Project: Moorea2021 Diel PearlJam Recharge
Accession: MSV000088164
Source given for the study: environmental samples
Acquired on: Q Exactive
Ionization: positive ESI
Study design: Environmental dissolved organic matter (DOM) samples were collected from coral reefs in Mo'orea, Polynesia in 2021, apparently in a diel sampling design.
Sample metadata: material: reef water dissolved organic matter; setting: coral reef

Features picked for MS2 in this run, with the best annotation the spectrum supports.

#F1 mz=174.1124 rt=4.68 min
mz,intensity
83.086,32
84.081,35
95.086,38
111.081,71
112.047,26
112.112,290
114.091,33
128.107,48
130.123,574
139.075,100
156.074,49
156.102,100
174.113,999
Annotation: Ion formula C8H16NO3+; adduct and structure open. May be an in-source fragment.
Peaks: 174.113 C8H16NO3+ precursor; 156.102 C8H14NO2+ (loss of H2O); 139.075 C8H11O2+ (loss of H2O + NH3); 130.123 C7H16NO+ (loss of CO2); 128.107 C7H14NO+ (loss of CH2O2); 114.091 C6H12NO+ (loss of C2H4O2); 112.112 C7H14N+ (loss of CH2O3); 111.081 C7H11O+ (loss of CH5NO2); 95.086 C7H11+ (loss of CH5NO3); 84.081 C5H10N+ (loss of C3H6O3); 83.086 C6H11+ (loss of C2H5NO3)

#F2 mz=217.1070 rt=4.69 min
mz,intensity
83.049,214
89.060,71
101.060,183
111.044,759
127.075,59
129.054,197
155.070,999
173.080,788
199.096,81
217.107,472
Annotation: Ion formula C10H17O5+; adduct and structure open. May be an in-source fragment.
Peaks: 217.107 C10H17O5+ precursor; 199.096 C10H15O4+ (loss of H2O); 173.080 C8H13O4+ (loss of C2H4O); 155.070 C8H11O3+ (loss of C2H6O2); 129.054 C6H9O3+ (loss of C4H8O2); 127.075 C7H11O2+ (loss of C3H6O3); 111.044 C6H7O2+ (loss of C4H10O3); 101.060 C5H9O2+ (loss of C5H8O3); 89.060 C4H9O2+ (loss of C6H8O3); 83.049 C5H7O+ (loss of C5H10O4)

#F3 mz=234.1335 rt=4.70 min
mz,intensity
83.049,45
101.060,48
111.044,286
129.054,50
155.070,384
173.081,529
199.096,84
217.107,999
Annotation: Ion formula C10H20NO5+; adduct and structure open.
Peaks: 217.107 C10H17O5+ (loss of NH3); 199.096 C10H15O4+ (loss of H2O + NH3); 173.081 C8H13O4+ (loss of C2H7NO); 155.070 C8H11O3+ (loss of C2H9NO2); 129.054 C6H9O3+ (loss of C4H11NO2); 111.044 C6H7O2+ (loss of C4H13NO3); 101.060 C5H9O2+ (loss of C5H11NO3); 83.049 C5H7O+ (loss of C5H13NO4)

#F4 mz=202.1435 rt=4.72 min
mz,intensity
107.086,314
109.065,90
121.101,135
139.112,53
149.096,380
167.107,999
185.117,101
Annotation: Likely formula C10H16O3 ([M+NH4]+, ion C10H20NO3+). Class: Lactones.
Chance of each structure for C10H16O3 [M+NH4]+: 17% CC(=O)CCCCC1CCC(=O)O1 (in silico); 3% CC(=O)CCC1CC(=O)OC1(C)C; 3% 6,6-dimethyl-5-(2-oxopropyl)oxan-2-one, CC(=O)CC1CCC(=O)OC1(C)C; 77% other
Peaks: 185.117 C10H17O3+ (loss of NH3); 167.107 C10H15O2+ (loss of H2O + NH3); 149.096 C10H13O+ (loss of 2 H2O + NH3); 139.112 C9H15O+ (loss of CH5NO2); 121.101 C9H13+ (loss of CH7NO3); 109.065 C7H9O+ (loss of C3H11NO2); 107.086 C8H11+ (loss of C2H9NO3)

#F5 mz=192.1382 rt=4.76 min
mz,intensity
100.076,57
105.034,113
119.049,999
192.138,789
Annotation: Ion formula C12H18NO+; adduct and structure open. Class: Benzene and substituted derivatives.
Peaks: 192.138 C12H18NO+ precursor; 119.049 C8H7O+ (loss of C4H11N); 105.034 C7H5O+ (loss of C5H13N); 100.076 C5H10NO+ (loss of C7H8)

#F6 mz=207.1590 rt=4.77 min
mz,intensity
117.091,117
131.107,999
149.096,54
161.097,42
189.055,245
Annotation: Likely formula C10H22O4 ([M+H]+, ion C10H23O4+). Class: Organooxygen compounds.
Peaks: 131.107 C7H15O2+ (loss of C3H8O2); 117.091 C6H13O2+ (loss of C4H10O2)

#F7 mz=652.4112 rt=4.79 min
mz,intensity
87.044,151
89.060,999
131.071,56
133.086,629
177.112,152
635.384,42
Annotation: [M+NH4]+ of C28H58O15. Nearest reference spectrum HO-PEG14-OH, OCCOCCOCCOCCOCCOCCOCCOCCOCCOCCOCCOCCOCCOCCO; the fit is partial, so an isomer is as likely.
Peaks: 177.112 C8H17O4+; 133.086 C6H13O3+; 131.071 C6H11O3+; 89.060 C4H9O2+; 87.044 C4H7O2+

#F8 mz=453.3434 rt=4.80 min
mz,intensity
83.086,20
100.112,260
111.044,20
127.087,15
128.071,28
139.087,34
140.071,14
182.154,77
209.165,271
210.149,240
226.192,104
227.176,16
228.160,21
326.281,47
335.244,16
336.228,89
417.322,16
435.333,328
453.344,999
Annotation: Ion formula C24H45N4O4+; adduct and structure open. Class: Lactams.
Peaks: 453.344 C24H45N4O4+ precursor; 435.333 C24H43N4O3+ (loss of H2O); 417.322 C24H41N4O2+ (loss of 2 H2O); 336.228 C18H30N3O3+ (loss of C6H15NO); 335.244 C18H31N4O2+ (loss of C6H14O2); 326.281 C18H36N3O2+ (loss of C6H9NO2); 228.160 C12H22NO3+; 227.176 C12H23N2O2+; 226.192 C12H24N3O+; 210.149 C12H20NO2+; 209.165 C12H21N2O+; 182.154 C11H20NO+; 140.071 C7H10NO2+; 139.087 C7H11N2O+; 128.071 C6H10NO2+; 127.087 C6H11N2O+; 111.044 C6H7O2+; 100.112 C6H14N+; 83.086 C6H11+

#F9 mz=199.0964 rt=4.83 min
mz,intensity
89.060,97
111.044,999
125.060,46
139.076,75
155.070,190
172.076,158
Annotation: Ion formula C10H15O4+; adduct and structure open.
Peaks: 155.070 C8H11O3+ (loss of C2H4O); 139.076 C8H11O2+ (loss of C2H4O2); 125.060 C7H9O2+ (loss of C3H6O2); 111.044 C6H7O2+ (loss of C4H8O2); 89.060 C4H9O2+ (loss of C6H6O2)

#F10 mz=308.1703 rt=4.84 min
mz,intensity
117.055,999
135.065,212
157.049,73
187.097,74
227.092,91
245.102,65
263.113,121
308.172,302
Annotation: Best ion formula, uncertain: C13H26NO7+.
Peaks: 308.172 C13H26NO7+ precursor; 263.113 C11H19O7+ (loss of C2H7N); 245.102 C11H17O6+ (loss of C2H9NO); 227.092 C11H15O5+ (loss of C2H11NO2); 187.097 C9H15O4+ (loss of C4H11NO3); 157.049 C7H9O4+ (loss of C6H17NO3); 135.065 C5H11O4+ (loss of C8H15NO3); 117.055 C5H9O3+ (loss of C8H17NO4)

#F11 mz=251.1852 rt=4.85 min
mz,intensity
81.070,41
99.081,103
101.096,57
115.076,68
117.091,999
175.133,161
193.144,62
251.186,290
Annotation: Likely formula C12H26O5 ([M+H]+, ion C12H27O5+). Class: Organooxygen compounds.
Chance of each structure for C12H26O5 [M+H]+: 29% CC(O)COCC(C)OC(C)COCC(C)O; 18% Tetrapropylene glycol, CC(O)COC(C)COC(C)COC(C)CO; 17% CC(O)COC(C)COCC(C)OCC(C)O; 9% 1-[2-[2-(2-hydroxypropoxy)propoxy]propoxy]propan-2-ol, CC(O)COCC(C)OCC(C)OCC(C)O; 9% 3-[3-[3-(3-hydroxypropoxy)propoxy]propoxy]propan-1-ol, OCCCOCCCOCCCOCCCO; 18% other
Peaks: 251.186 C12H27O5+ precursor; 193.144 C9H21O4+ (loss of C3H6O); 175.133 C9H19O3+ (loss of C3H8O2); 117.091 C6H13O2+ (loss of C6H14O3); 115.076 C6H11O2+ (loss of C6H16O3); 101.096 C6H13O+ (loss of C6H14O4); 99.081 C6H11O+ (loss of C6H16O4); 81.070 C6H9+ (loss of C6H18O5)

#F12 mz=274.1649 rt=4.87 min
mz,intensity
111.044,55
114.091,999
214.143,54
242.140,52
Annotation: Likely formula C13H23NO5 ([M+H]+, ion C13H24NO5+).
Chance of each structure for C13H23NO5 [M+H]+: 12% O=C(O)CCCCCNC(=O)CCCCCC(=O)O (in silico); 8% 6-[(6-methoxy-6-oxohexyl)amino]-6-oxohexanoic acid, COC(=O)CCCCCNC(=O)CCCCC(=O)O; 3% NCCCCCC(=O)OC(=O)CCCCCC(=O)O (in silico); 77% other
Peaks: 242.140 C12H20NO4+ (loss of CH4O); 214.143 C11H20NO3+ (loss of C2H4O2); 114.091 C6H12NO+ (loss of C7H12O4); 111.044 C6H7O2+ (loss of C7H17NO3)

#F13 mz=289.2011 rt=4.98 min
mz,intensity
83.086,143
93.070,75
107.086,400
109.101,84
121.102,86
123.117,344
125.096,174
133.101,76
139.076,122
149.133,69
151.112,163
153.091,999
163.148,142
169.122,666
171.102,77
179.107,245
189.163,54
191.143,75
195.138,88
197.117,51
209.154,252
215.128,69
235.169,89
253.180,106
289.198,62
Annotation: Likely formula C15H28O5 ([M+H]+, ion C15H29O5+).
Peaks: 289.198 C15H29O5+ precursor; 253.180 C15H25O3+ (loss of 2 H2O); 235.169 C15H23O2+ (loss of 3 H2O); 215.128 C11H19O4+ (loss of C4H10O); 209.154 C13H21O2+ (loss of C2H8O3); 195.138 C12H19O2+ (loss of C3H10O3); 191.143 C13H19O+ (loss of C2H10O4); 189.163 C14H21+ (loss of CH8O5); 171.102 C9H15O3+ (loss of C6H14O2); 169.122 C10H17O2+ (loss of C5H12O3); 163.148 C12H19+ (loss of C3H10O5); 153.091 C9H13O2+ (loss of C6H16O3); 151.112 C10H15O+ (loss of C5H14O4); 149.133 C11H17+ (loss of C4H12O5); 139.076 C8H11O2+ (loss of C7H18O3); 133.101 C10H13+ (loss of C5H16O5); 125.096 C8H13O+ (loss of C7H16O4); 123.117 C9H15+ (loss of C6H14O5); 121.102 C9H13+ (loss of C6H16O5); 109.101 C8H13+ (loss of C7H16O5); 107.086 C8H11+ (loss of C7H18O5); 93.070 C7H9+ (loss of C8H20O5); 83.086 C6H11+

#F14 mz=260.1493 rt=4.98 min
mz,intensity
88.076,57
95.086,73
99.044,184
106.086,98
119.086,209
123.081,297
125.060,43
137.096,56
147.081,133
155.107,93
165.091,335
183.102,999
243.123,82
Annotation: Ion formula C12H22NO5+; adduct and structure open.
Peaks: 243.123 C12H19O5+ (loss of NH3); 183.102 C10H15O3+ (loss of C2H7NO2); 165.091 C10H13O2+ (loss of C2H9NO3); 155.107 C9H15O2+ (loss of C3H7NO3); 147.081 C10H11O+ (loss of C2H11NO4); 137.096 C9H13O+ (loss of C3H9NO4); 125.060 C7H9O2+ (loss of C5H13NO3); 123.081 C8H11O+ (loss of C4H11NO4); 119.086 C9H11+ (loss of C3H11NO5); 99.044 C5H7O2+ (loss of C7H15NO3); 95.086 C7H11+ (loss of C5H11NO5)

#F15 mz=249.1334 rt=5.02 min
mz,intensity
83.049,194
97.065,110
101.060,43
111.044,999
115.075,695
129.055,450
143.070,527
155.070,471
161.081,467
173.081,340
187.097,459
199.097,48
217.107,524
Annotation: Ion formula C11H21O6+; adduct and structure open.
Peaks: 217.107 C10H17O5+ (loss of CH4O); 199.097 C10H15O4+ (loss of CH6O2); 187.097 C9H15O4+ (loss of C2H6O2); 173.081 C8H13O4+ (loss of C3H8O2); 161.081 C7H13O4+ (loss of C4H8O2); 155.070 C8H11O3+ (loss of C3H10O3); 143.070 C7H11O3+ (loss of C4H10O3); 129.055 C6H9O3+ (loss of C5H12O3); 115.075 C6H11O2+ (loss of C5H10O4); 111.044 C6H7O2+ (loss of C5H14O4); 101.060 C5H9O2+ (loss of C6H12O4); 97.065 C6H9O+ (loss of C5H12O5); 83.049 C5H7O+ (loss of C6H14O5)

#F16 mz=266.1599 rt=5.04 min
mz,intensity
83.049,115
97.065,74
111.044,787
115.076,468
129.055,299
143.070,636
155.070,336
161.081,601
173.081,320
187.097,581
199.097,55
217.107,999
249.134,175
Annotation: Likely formula C11H20O6 ([M+NH4]+, ion C11H24NO6+).
Chance of each structure for C11H20O6 [M+NH4]+: 15% 6-O-[2-(2-hydroxyethoxy)ethyl] 1-O-methyl hexanedioate, COC(=O)CCCCC(=O)OCCOCCO (in silico); 3% O=C(O)CCCCCC(=O)OCCOCCO (in silico); 82% other
Peaks: 249.134 C11H21O6+ (loss of NH3); 217.107 C10H17O5+ (loss of CH7NO); 199.097 C10H15O4+ (loss of CH9NO2); 187.097 C9H15O4+ (loss of C2H9NO2); 173.081 C8H13O4+ (loss of C3H11NO2); 161.081 C7H13O4+ (loss of C4H11NO2); 155.070 C8H11O3+ (loss of C3H13NO3); 143.070 C7H11O3+ (loss of C4H13NO3); 129.055 C6H9O3+ (loss of C5H15NO3); 115.076 C6H11O2+ (loss of C5H13NO4); 111.044 C6H7O2+ (loss of C5H17NO4); 97.065 C6H9O+ (loss of C5H15NO5); 83.049 C5H7O+ (loss of C6H17NO5)

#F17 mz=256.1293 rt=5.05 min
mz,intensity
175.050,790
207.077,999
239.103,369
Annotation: Likely formula C11H14N2O4 ([M+NH4]+, ion C11H18N3O4+). Class: Benzene and substituted derivatives.
Chance of each structure for C11H14N2O4 [M+NH4]+: 21% Obtucarbamate A, COC(=O)Nc1ccc(C)c(NC(=O)OC)c1; 4% Obtucarbamate B, COC(=O)Nc1cccc(NC(=O)OC)c1C; 75% other
Peaks: 239.103 C11H15N2O4+ (loss of NH3); 207.077 C10H11N2O3+ (loss of CH7NO); 175.050 C9H7N2O2+ (loss of C2H11NO2)

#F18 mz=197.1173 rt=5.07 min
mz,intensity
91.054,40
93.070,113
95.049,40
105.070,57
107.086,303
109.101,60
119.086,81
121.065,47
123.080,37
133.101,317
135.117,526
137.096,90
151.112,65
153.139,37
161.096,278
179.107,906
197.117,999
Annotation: Level 2: Loliolide | C11H16O3 | [M+H]+ | CC1(C)CC(O)CC2(C)OC(=O)C=C12. Compound class: Organoheterocyclic compounds / Benzofurans.
Peaks: 197.117 C11H17O3+ precursor; 179.107 C11H15O2+ (loss of H2O); 161.096 C11H13O+ (loss of 2 H2O); 151.112 C10H15O+ (loss of CH2O2); 137.096 C9H13O+ (loss of C2H4O2); 135.117 C10H15+ (loss of CH2O3); 133.101 C10H13+ (loss of CH2O2 + H2O); 123.080 C8H11O+ (loss of C3H6O2); 121.065 C8H9O+ (loss of C3H8O2); 119.086 C9H11+ (loss of C2H6O3); 109.101 C8H13+ (loss of C3H4O3); 107.086 C8H11+ (loss of C3H6O3); 105.070 C8H9+ (loss of C3H8O3); 95.049 C6H7O+ (loss of C5H10O2); 93.070 C7H9+ (loss of C4H8O3); 91.054 C7H7+ (loss of C4H10O3)
